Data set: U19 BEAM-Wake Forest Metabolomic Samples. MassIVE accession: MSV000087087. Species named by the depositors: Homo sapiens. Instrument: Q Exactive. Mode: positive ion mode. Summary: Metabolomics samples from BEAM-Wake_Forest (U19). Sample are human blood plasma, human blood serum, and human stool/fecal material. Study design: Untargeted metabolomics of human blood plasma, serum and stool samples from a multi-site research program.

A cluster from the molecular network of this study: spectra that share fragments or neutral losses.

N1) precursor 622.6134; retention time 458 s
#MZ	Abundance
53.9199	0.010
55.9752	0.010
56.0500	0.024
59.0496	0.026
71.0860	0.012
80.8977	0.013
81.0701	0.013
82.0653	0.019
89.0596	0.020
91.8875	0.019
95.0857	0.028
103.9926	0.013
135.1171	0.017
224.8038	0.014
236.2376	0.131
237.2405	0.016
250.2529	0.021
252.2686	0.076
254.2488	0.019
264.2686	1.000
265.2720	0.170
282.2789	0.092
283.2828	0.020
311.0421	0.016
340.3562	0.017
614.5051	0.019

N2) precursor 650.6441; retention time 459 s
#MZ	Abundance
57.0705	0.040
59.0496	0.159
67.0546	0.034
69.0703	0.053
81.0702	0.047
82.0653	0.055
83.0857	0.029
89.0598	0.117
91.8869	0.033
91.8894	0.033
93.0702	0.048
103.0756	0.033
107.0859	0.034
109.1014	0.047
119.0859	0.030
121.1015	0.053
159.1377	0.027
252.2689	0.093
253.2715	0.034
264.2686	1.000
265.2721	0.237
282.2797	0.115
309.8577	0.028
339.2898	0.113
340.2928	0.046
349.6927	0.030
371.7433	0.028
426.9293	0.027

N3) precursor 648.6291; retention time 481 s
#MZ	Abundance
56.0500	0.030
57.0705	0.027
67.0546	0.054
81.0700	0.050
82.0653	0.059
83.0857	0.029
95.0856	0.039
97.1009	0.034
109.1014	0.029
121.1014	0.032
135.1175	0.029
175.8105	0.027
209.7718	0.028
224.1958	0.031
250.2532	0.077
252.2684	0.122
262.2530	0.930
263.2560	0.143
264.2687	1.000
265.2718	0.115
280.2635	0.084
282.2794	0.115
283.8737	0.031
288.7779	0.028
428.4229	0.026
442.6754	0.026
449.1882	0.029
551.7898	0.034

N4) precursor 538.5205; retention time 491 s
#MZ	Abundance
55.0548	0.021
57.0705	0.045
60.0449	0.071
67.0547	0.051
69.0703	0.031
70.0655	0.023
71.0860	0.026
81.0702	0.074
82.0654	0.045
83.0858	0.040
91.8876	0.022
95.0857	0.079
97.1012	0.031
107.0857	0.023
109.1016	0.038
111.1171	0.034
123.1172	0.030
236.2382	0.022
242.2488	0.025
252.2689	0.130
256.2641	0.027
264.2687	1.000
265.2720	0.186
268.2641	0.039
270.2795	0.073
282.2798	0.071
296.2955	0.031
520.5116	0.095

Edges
N3 vs N1: delta m/z 26.0157, +C2H2
N1 vs N4: delta m/z 84.0929, +C6H12
N2 vs N1: delta m/z 28.0307, +C2H4

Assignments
N1: Level 3: Cer 18:1;O2/22:0 | C40H79NO3 | [M+H]+. Double-bond positions are not determined.
N3: Cer 42:2;O2, C42H81NO3, [M+H]+; ceramide by its class-specific fragments.
N4: Lipid: Cer 18:1;O2/16:0 (C34H67NO3, [M+H]+). Double-bond positions are not determined.
N2: Level 3: Cer 18:1;O2/24:0 | C42H83NO3 | [M+H]+. Double-bond positions are not determined.
